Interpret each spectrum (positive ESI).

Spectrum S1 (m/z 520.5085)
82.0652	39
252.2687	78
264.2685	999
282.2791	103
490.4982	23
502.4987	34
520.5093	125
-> The ion is C34H66NO2+. Estimated probability 1.00. Retention 2.1 min.
Fragment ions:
252.2687 = C17H34N+
264.2685 = C18H34N+
282.2791 = C18H36NO+
520.5093 = C34H66NO2+ precursor

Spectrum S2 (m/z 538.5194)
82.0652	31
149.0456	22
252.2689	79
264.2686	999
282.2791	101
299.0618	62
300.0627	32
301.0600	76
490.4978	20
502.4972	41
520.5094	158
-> Head-group and chain ions give ceramide: Cer 18:1;O2/16:0, C34H67NO3, [M+H]+. Retention 2.1 min.
Fragment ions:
252.2689 = C17H34N+
264.2686 = C18H34N+
282.2791 = C18H36NO+
502.4972 = C34H64NO+ (loss of 2 H2O)
520.5094 = C34H66NO2+ (loss of H2O)

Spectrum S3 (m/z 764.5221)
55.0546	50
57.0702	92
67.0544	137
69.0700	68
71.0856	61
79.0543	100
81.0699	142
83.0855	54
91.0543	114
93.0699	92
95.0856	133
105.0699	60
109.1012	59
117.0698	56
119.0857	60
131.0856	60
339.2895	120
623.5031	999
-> phosphatidylethanolamine; PE 38:6; C43H74NO8P; [M+H]+. Retention 2.1 min.
Fragment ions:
55.0546 = C4H7+
57.0702 = C4H9+
67.0544 = C5H7+
69.0700 = C5H9+
71.0856 = C5H11+
79.0543 = C6H7+
81.0699 = C6H9+
83.0855 = C6H11+
91.0543 = C7H7+
93.0699 = C7H9+
95.0856 = C7H11+
105.0699 = C8H9+
109.1012 = C8H13+
117.0698 = C9H9+
119.0857 = C9H11+
131.0856 = C10H11+
339.2895 = C21H39O3+
623.5031 = C41H67O4+

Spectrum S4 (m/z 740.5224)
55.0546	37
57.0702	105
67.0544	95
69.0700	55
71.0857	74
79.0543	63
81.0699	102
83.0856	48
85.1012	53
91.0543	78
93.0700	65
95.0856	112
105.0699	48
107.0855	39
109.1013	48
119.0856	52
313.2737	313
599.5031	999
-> phosphatidylethanolamine; PE 36:4; C41H74NO8P; [M+H]+. Retention 2.2 min.
Fragment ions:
57.0702 = C4H9+
67.0544 = C5H7+
69.0700 = C5H9+
71.0857 = C5H11+
79.0543 = C6H7+
81.0699 = C6H9+
83.0856 = C6H11+
85.1012 = C6H13+
91.0543 = C7H7+
93.0700 = C7H9+
95.0856 = C7H11+
105.0699 = C8H9+
109.1013 = C8H13+
119.0856 = C9H11+
313.2737 = C19H37O3+
599.5031 = C39H67O4+

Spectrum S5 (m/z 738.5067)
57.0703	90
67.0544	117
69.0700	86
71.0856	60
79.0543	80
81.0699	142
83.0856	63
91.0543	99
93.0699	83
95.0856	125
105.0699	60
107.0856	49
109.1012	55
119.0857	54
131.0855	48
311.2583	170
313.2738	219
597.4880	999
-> Fragments are those of a phosphatidylethanolamine. Mass fits PE 36:5, C41H72NO8P, as [M+H]+. Retention 2.2 min.
Fragment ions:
57.0703 = C4H9+
67.0544 = C5H7+
69.0700 = C5H9+
71.0856 = C5H11+
79.0543 = C6H7+
81.0699 = C6H9+
83.0856 = C6H11+
91.0543 = C7H7+
93.0699 = C7H9+
95.0856 = C7H11+
105.0699 = C8H9+
107.0856 = C8H11+
109.1012 = C8H13+
119.0857 = C9H11+
131.0855 = C10H11+
311.2583 = C19H35O3+
313.2738 = C19H37O3+
597.4880 = C39H65O4+

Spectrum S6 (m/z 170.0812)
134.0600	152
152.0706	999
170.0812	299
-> C8H11NO3, seen as [M+H]+; assigned to pyridoxine, Cc1ncc(CO)c(CO)c1O. Estimated probability 0.91. Retention 2.2 min.
Fragment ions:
134.0600 = C8H8NO+ (loss of 2 H2O)
152.0706 = C8H10NO2+ (loss of H2O)
170.0812 = C8H12NO3+ precursor
Structure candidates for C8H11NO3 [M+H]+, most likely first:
pyridoxine, Cc1ncc(CO)c(CO)c1O, p=0.91
other, p=0.09

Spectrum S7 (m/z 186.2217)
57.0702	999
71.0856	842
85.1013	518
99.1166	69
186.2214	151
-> The ion is C12H28N+. Likely class: Organonitrogen compounds. Estimated probability 1.00. Retention 2.2 min.
Fragment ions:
57.0702 = C4H9+
71.0856 = C5H11+
85.1013 = C6H13+
99.1166 = C7H15+ (loss of C5H13N)
186.2214 = C12H28N+ precursor

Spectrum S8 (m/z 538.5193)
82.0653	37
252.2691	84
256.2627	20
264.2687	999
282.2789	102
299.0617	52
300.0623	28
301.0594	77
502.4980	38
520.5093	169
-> Level 3: Cer 18:1;O2/16:0 | C34H67NO3 | [M+H]+. Retention 2.2 min.
Fragment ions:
252.2691 = C17H34N+
264.2687 = C18H34N+
282.2789 = C18H36NO+
520.5093 = C34H66NO2+ (loss of H2O)

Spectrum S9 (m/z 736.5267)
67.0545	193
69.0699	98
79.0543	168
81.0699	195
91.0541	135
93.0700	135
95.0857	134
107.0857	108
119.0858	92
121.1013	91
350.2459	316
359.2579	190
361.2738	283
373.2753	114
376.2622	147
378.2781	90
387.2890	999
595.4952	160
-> The ion is C42H75NO7P+. Likely class: Glycerophospholipids. Estimated probability 0.95. Retention 2.2 min.
Fragment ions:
67.0545 = C5H7+
69.0699 = C5H9+
79.0543 = C6H7+
81.0699 = C6H9+
91.0541 = C7H7+
93.0700 = C7H9+
95.0857 = C7H11+
107.0857 = C8H11+
119.0858 = C9H11+
121.1013 = C9H13+
350.2459 = C17H37NO4P+
359.2579 = C23H35O3+
361.2738 = C23H37O3+
376.2622 = C19H39NO4P+
378.2781 = C19H41NO4P+
387.2890 = C25H39O3+

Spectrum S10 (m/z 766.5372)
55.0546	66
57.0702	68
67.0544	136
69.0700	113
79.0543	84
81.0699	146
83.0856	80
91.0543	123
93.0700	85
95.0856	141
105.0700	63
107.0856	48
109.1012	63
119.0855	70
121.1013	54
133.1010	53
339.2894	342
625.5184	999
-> Fragments are those of a phosphatidylethanolamine. Mass fits PE 38:5, C43H76NO8P, as [M+H]+. Retention 2.2 min.
Fragment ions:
55.0546 = C4H7+
57.0702 = C4H9+
67.0544 = C5H7+
69.0700 = C5H9+
79.0543 = C6H7+
81.0699 = C6H9+
83.0856 = C6H11+
91.0543 = C7H7+
93.0700 = C7H9+
95.0856 = C7H11+
105.0700 = C8H9+
107.0856 = C8H11+
109.1012 = C8H13+
119.0855 = C9H11+
121.1013 = C9H13+
133.1010 = C10H13+
339.2894 = C21H39O3+
625.5184 = C41H69O4+

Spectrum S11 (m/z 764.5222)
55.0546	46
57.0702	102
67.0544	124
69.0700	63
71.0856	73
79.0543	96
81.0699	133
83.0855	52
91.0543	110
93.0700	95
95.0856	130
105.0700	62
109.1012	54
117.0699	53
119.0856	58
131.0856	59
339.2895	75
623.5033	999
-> [M+H]+ of PE 38:6, C43H74NO8P (rule-based lipid annotation). Retention 2.2 min.
Fragment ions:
55.0546 = C4H7+
57.0702 = C4H9+
67.0544 = C5H7+
69.0700 = C5H9+
71.0856 = C5H11+
79.0543 = C6H7+
81.0699 = C6H9+
83.0855 = C6H11+
91.0543 = C7H7+
93.0700 = C7H9+
95.0856 = C7H11+
105.0700 = C8H9+
109.1012 = C8H13+
117.0699 = C9H9+
119.0856 = C9H11+
131.0856 = C10H11+
339.2895 = C21H39O3+
623.5033 = C41H67O4+

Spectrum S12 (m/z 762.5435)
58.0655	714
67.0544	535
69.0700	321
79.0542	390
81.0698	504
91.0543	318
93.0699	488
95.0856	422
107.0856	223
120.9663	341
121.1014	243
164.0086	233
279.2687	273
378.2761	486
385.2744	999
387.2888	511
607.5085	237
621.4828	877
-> The ion is C44H77NO7P+. Likely class: Glycerophospholipids. Estimated probability 0.96. Retention 2.2 min.
Fragment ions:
58.0655 = C3H8N+
67.0544 = C5H7+
69.0700 = C5H9+
79.0542 = C6H7+
81.0698 = C6H9+
91.0543 = C7H7+
93.0699 = C7H9+
95.0856 = C7H11+
107.0856 = C8H11+
121.1014 = C9H13+
279.2687 = C19H35O+
378.2761 = C19H41NO4P+
385.2744 = C25H37O3+
387.2888 = C25H39O3+
607.5085 = C41H67O3+

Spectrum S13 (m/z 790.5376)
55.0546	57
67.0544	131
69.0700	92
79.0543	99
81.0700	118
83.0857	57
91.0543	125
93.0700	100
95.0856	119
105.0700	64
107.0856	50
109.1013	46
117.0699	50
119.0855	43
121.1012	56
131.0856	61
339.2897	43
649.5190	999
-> phosphatidylethanolamine; PE 40:7; C45H76NO8P; [M+H]+. Retention 2.2 min.
Fragment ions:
55.0546 = C4H7+
67.0544 = C5H7+
69.0700 = C5H9+
79.0543 = C6H7+
81.0700 = C6H9+
83.0857 = C6H11+
91.0543 = C7H7+
93.0700 = C7H9+
95.0856 = C7H11+
105.0700 = C8H9+
107.0856 = C8H11+
109.1013 = C8H13+
117.0699 = C9H9+
119.0855 = C9H11+
121.1012 = C9H13+
131.0856 = C10H11+
339.2897 = C21H39O3+
649.5190 = C43H69O4+

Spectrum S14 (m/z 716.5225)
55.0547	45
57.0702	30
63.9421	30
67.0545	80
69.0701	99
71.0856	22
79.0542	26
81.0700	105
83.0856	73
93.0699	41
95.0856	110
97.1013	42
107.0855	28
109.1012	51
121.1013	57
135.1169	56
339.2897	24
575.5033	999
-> Level 3: PE 34:2 | C39H74NO8P | [M+H]+. Retention 2.2 min.
Fragment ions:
55.0547 = C4H7+
67.0545 = C5H7+
69.0701 = C5H9+
81.0700 = C6H9+
83.0856 = C6H11+
93.0699 = C7H9+
95.0856 = C7H11+
97.1013 = C7H13+
109.1012 = C8H13+
121.1013 = C9H13+
135.1169 = C10H15+
575.5033 = C37H67O4+

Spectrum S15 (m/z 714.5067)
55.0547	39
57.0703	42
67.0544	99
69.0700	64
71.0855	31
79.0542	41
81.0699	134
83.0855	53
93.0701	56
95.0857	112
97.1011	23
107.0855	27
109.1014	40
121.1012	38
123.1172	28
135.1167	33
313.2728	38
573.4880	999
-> PE 34:3, C39H72NO8P, [M+H]+; phosphatidylethanolamine by its class-specific fragments. Retention 2.2 min.
Fragment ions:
57.0703 = C4H9+
67.0544 = C5H7+
69.0700 = C5H9+
79.0542 = C6H7+
81.0699 = C6H9+
83.0855 = C6H11+
93.0701 = C7H9+
95.0857 = C7H11+
109.1014 = C8H13+
573.4880 = C37H65O4+

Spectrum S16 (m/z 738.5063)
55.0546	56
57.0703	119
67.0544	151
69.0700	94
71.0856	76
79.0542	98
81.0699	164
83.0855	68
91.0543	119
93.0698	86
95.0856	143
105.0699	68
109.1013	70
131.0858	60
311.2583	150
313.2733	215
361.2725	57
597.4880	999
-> Fragments are those of a phosphatidylethanolamine. Mass fits PE 36:5, C41H72NO8P, as [M+H]+. Retention 2.2 min.
Fragment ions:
55.0546 = C4H7+
57.0703 = C4H9+
67.0544 = C5H7+
69.0700 = C5H9+
71.0856 = C5H11+
79.0542 = C6H7+
81.0699 = C6H9+
83.0855 = C6H11+
91.0543 = C7H7+
93.0698 = C7H9+
95.0856 = C7H11+
105.0699 = C8H9+
109.1013 = C8H13+
131.0858 = C10H11+
311.2583 = C19H35O3+
313.2733 = C19H37O3+
597.4880 = C39H65O4+

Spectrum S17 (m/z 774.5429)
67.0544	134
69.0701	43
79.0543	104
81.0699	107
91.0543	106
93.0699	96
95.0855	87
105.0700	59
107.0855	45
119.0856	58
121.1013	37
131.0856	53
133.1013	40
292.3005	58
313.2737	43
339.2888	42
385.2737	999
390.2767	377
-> The ion is C45H77NO7P+. Likely class: Glycerophospholipids. Estimated probability 1.00. Retention 2.3 min.
Fragment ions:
67.0544 = C5H7+
69.0701 = C5H9+
79.0543 = C6H7+
81.0699 = C6H9+
91.0543 = C7H7+
93.0699 = C7H9+
95.0855 = C7H11+
105.0700 = C8H9+
107.0855 = C8H11+
119.0856 = C9H11+
131.0856 = C10H11+
292.3005 = C20H38N+
313.2737 = C19H37O3+
339.2888 = C21H39O3+
385.2737 = C25H37O3+
390.2767 = C20H41NO4P+

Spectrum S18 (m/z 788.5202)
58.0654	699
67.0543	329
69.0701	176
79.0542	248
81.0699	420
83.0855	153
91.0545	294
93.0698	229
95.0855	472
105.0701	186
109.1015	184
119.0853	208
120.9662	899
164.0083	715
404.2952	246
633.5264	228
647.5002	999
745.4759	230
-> PE 40:8, C45H74NO8P, [M+H]+; phosphatidylethanolamine by its class-specific fragments. Retention 2.3 min.
Fragment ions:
58.0654 = C3H8N+
67.0543 = C5H7+
69.0701 = C5H9+
79.0542 = C6H7+
81.0699 = C6H9+
83.0855 = C6H11+
91.0545 = C7H7+
93.0698 = C7H9+
95.0855 = C7H11+
105.0701 = C8H9+
109.1015 = C8H13+
119.0853 = C9H11+
404.2952 = C28H38NO+
633.5264 = C43H69O3+

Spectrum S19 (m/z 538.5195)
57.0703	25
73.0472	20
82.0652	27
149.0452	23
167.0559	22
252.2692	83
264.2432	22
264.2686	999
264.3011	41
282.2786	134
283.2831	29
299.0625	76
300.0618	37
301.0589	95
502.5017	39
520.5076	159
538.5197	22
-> Fragments are those of a ceramide. Mass fits Cer 18:1;O2/16:0, C34H67NO3, as [M+H]+. Retention 2.3 min.
Fragment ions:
252.2692 = C17H34N+
264.2686 = C18H34N+
282.2786 = C18H36NO+
520.5076 = C34H66NO2+ (loss of H2O)
538.5197 = C34H68NO3+ precursor

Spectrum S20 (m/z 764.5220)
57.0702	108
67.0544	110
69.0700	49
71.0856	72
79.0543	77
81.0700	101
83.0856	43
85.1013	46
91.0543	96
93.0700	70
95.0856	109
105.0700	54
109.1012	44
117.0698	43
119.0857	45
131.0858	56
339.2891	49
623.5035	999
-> phosphatidylethanolamine; PE 38:6; C43H74NO8P; [M+H]+. Retention 2.3 min.
Fragment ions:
57.0702 = C4H9+
67.0544 = C5H7+
69.0700 = C5H9+
71.0856 = C5H11+
79.0543 = C6H7+
81.0700 = C6H9+
83.0856 = C6H11+
85.1013 = C6H13+
91.0543 = C7H7+
93.0700 = C7H9+
95.0856 = C7H11+
105.0700 = C8H9+
109.1012 = C8H13+
117.0698 = C9H9+
119.0857 = C9H11+
131.0858 = C10H11+
339.2891 = C21H39O3+
623.5035 = C41H67O4+

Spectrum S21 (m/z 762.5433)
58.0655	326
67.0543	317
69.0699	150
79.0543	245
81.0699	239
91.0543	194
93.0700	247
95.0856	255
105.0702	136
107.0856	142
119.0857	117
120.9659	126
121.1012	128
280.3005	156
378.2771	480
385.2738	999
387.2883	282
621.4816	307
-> The ion is C44H77NO7P+. Likely class: Glycerophospholipids. Estimated probability 0.96. Retention 2.3 min.
Fragment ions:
58.0655 = C3H8N+
67.0543 = C5H7+
69.0699 = C5H9+
79.0543 = C6H7+
81.0699 = C6H9+
91.0543 = C7H7+
93.0700 = C7H9+
95.0856 = C7H11+
105.0702 = C8H9+
107.0856 = C8H11+
119.0857 = C9H11+
121.1012 = C9H13+
280.3005 = C19H38N+
378.2771 = C19H41NO4P+
385.2738 = C25H37O3+

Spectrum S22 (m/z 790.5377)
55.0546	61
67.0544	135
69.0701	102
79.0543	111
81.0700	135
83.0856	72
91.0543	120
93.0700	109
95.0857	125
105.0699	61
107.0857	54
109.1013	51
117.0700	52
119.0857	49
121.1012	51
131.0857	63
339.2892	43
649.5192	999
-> phosphatidylethanolamine; PE 40:7; C45H76NO8P; [M+H]+. Only the total of carbons and double bonds is known. Retention 2.3 min.
Fragment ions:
55.0546 = C4H7+
67.0544 = C5H7+
69.0701 = C5H9+
79.0543 = C6H7+
81.0700 = C6H9+
83.0856 = C6H11+
91.0543 = C7H7+
93.0700 = C7H9+
95.0857 = C7H11+
105.0699 = C8H9+
107.0857 = C8H11+
109.1013 = C8H13+
117.0700 = C9H9+
119.0857 = C9H11+
121.1012 = C9H13+
131.0857 = C10H11+
339.2892 = C21H39O3+
649.5192 = C43H69O4+

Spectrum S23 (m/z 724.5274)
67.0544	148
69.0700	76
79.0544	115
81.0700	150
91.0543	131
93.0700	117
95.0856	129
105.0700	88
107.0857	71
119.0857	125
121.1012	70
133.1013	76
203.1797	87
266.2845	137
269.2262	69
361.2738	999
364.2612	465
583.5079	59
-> [M+H]+ of PE O-36:5, C41H74NO7P. Estimated probability 0.98. Retention 2.3 min.
Fragment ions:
67.0544 = C5H7+
69.0700 = C5H9+
79.0544 = C6H7+
81.0700 = C6H9+
91.0543 = C7H7+
93.0700 = C7H9+
95.0856 = C7H11+
105.0700 = C8H9+
107.0857 = C8H11+
119.0857 = C9H11+
121.1012 = C9H13+
133.1013 = C10H13+
203.1797 = C15H23+
266.2845 = C18H36N+
269.2262 = C20H29+
361.2738 = C23H37O3+
364.2612 = C18H39NO4P+
583.5079 = C39H67O3+

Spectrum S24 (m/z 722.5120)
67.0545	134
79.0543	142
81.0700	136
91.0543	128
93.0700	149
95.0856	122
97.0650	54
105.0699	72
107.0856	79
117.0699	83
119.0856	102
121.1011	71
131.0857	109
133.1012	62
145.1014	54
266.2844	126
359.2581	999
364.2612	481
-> The ion is C41H73NO7P+. Likely class: Glycerophospholipids. Estimated probability 1.00. Retention 2.3 min.
Fragment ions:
67.0545 = C5H7+
79.0543 = C6H7+
81.0700 = C6H9+
91.0543 = C7H7+
93.0700 = C7H9+
95.0856 = C7H11+
97.0650 = C6H9O+
105.0699 = C8H9+
107.0856 = C8H11+
117.0699 = C9H9+
119.0856 = C9H11+
121.1011 = C9H13+
131.0857 = C10H11+
133.1012 = C10H13+
145.1014 = C11H13+
266.2844 = C18H36N+
359.2581 = C23H35O3+
364.2612 = C18H39NO4P+

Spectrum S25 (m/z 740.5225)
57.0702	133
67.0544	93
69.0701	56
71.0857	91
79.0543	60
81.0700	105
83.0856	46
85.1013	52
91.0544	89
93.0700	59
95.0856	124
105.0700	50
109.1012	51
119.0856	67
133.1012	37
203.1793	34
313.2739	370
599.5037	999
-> phosphatidylethanolamine; PE 36:4; C41H74NO8P; [M+H]+. Retention 2.3 min.
Fragment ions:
57.0702 = C4H9+
67.0544 = C5H7+
69.0701 = C5H9+
71.0857 = C5H11+
79.0543 = C6H7+
81.0700 = C6H9+
83.0856 = C6H11+
85.1013 = C6H13+
91.0544 = C7H7+
93.0700 = C7H9+
95.0856 = C7H11+
105.0700 = C8H9+
109.1012 = C8H13+
119.0856 = C9H11+
313.2739 = C19H37O3+
599.5037 = C39H67O4+

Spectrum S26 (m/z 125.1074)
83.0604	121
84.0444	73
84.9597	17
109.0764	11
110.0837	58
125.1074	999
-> The ion is C7H13N2+. Estimated probability 1.00. Retention 2.3 min.
Fragment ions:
83.0604 = C4H7N2+ (loss of C3H6)
109.0764 = C6H9N2+ (loss of CH4)
125.1074 = C7H13N2+ precursor

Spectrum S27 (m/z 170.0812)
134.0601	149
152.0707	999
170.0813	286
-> C8H11NO3, seen as [M+H]+; assigned to pyridoxine, Cc1ncc(CO)c(CO)c1O. Likely class: Pyridines and derivatives. Estimated probability 0.91. Retention 2.3 min.
Fragment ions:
134.0601 = C8H8NO+ (loss of 2 H2O)
152.0707 = C8H10NO2+ (loss of H2O)
170.0813 = C8H12NO3+ precursor
Structure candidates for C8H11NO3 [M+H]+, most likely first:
pyridoxine, Cc1ncc(CO)c(CO)c1O, p=0.91
other, p=0.09

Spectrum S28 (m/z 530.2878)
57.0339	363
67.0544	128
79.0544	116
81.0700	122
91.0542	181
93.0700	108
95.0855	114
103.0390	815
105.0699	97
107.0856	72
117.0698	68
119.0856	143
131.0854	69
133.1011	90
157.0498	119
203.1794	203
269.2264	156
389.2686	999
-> The ion is C26H45NO8P+. Likely class: Glycerophospholipids. Estimated probability 0.92. Retention 2.3 min.
Fragment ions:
57.0339 = C3H5O+
67.0544 = C5H7+
79.0544 = C6H7+
81.0700 = C6H9+
91.0542 = C7H7+
93.0700 = C7H9+
95.0855 = C7H11+
103.0390 = C4H7O3+
105.0699 = C8H9+
107.0856 = C8H11+
117.0698 = C9H9+
119.0856 = C9H11+
131.0854 = C10H11+
133.1011 = C10H13+
157.0498 = C7H9O4+
203.1794 = C15H23+
269.2264 = C20H29+
389.2686 = C24H37O4+

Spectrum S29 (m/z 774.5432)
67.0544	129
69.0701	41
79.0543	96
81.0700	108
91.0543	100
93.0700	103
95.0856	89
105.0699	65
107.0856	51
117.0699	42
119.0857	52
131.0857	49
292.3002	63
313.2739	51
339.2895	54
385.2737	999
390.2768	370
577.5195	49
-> The ion is C45H77NO7P+. Estimated probability 1.00. Retention 2.3 min.
Fragment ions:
67.0544 = C5H7+
69.0701 = C5H9+
79.0543 = C6H7+
81.0700 = C6H9+
91.0543 = C7H7+
93.0700 = C7H9+
95.0856 = C7H11+
105.0699 = C8H9+
107.0856 = C8H11+
117.0699 = C9H9+
119.0857 = C9H11+
131.0857 = C10H11+
292.3002 = C20H38N+
313.2739 = C19H37O3+
339.2895 = C21H39O3+
385.2737 = C25H37O3+
390.2768 = C20H41NO4P+
577.5195 = C37H69O4+

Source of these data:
Acquired on: Q Exactive HF
Preparation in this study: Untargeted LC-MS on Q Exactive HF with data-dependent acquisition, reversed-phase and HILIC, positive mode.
Sample metadata: run type: pooled QC; method: HILIC, positive mode, DDA
Title: Metabolomics Workbench ST001429 - GNPS MYC regulates ribosome biogenesis and mitochondrial gene expression programs through its interaction with Host Cell Factor-1
MassIVE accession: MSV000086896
